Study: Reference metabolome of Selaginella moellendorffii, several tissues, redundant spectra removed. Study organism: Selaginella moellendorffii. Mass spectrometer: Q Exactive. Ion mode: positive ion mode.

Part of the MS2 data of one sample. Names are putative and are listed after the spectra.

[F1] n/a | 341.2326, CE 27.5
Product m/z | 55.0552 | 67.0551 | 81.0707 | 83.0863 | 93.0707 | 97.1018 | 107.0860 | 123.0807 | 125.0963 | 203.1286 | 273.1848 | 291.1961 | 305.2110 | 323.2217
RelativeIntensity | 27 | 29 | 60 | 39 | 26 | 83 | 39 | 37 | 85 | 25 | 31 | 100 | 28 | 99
label | C4H7+ | C5H7+ | C6H9+ | C6H11+ | C7H9+ | C7H13+ | C8H11+ | C8H11O+ | C8H13O+ | C10H19O4+ | C18H25O2+ | C18H27O3+ | C19H29O3+ | C19H31O4+
[F2] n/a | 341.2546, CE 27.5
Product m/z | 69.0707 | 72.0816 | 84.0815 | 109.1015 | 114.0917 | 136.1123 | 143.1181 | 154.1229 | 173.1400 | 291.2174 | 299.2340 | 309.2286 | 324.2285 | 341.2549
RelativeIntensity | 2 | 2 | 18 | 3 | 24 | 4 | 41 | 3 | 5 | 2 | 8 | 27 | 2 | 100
label | C5H9+ | C4H10N+ | C5H10N+ | C8H13+ | C6H12NO+ | C9H14N+ | C7H15N2O+ | C9H16NO+ | C7H17N4O+ | - | C16H31N2O3+ | C16H29N4O2+ | C17H30N3O3+ | C17H33N4O3+ precursor
[F3] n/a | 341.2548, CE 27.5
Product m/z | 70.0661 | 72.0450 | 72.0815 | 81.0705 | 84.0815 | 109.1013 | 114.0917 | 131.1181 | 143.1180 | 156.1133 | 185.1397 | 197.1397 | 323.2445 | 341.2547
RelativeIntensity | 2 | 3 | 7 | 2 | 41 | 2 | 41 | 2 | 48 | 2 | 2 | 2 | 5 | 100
label | - | C3H6NO+ | C4H10N+ | C6H9+ | C5H10N+ | - | C6H12NO+ | C6H15N2O+ | C7H15N2O+ | C7H14N3O+ | C8H17N4O+ | C9H17N4O+ | C17H31N4O2+ | C17H33N4O3+ precursor
[F4] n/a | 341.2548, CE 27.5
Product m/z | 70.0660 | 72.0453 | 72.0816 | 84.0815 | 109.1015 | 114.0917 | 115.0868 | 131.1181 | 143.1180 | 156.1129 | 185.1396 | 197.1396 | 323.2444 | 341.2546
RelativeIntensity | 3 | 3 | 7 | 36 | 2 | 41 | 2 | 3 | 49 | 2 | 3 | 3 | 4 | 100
label | C4H8N+ | C3H6NO+ | C4H10N+ | C5H10N+ | C8H13+ | C6H12NO+ | C5H11N2O+ | C6H15N2O+ | C7H15N2O+ | C7H14N3O+ | C8H17N4O+ | C9H17N4O+ | C17H31N4O2+ | C17H33N4O3+ precursor
[F5] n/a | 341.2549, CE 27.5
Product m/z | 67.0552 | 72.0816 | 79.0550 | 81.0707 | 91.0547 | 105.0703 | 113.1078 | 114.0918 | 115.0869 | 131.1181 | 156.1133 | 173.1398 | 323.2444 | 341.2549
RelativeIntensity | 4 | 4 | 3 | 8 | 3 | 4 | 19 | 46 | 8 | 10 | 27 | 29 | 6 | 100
label | C5H7+ | C4H10N+ | C6H7+ | C6H9+ | C7H7+ | C8H9+ | C6H13N2+ | C6H12NO+ | C5H11N2O+ | C6H15N2O+ | C7H14N3O+ | C7H17N4O+ | C17H31N4O2+ | C17H33N4O3+ precursor

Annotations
F1 (341.2326): Composition C19H33O5+; not identified further.
F2 (341.2546): Likely formula C17H32N4O3 ([M+H]+, ion C17H33N4O3+).
F3 (341.2548): Likely formula C17H32N4O3 ([M+H]+, ion C17H33N4O3+).
F4 (341.2548): Likely formula C17H32N4O3 ([M+H]+, ion C17H33N4O3+).
F5 (341.2549): Likely formula C17H32N4O3 ([M+H]+, ion C17H33N4O3+). Likely class: Carboxylic acids and derivatives.
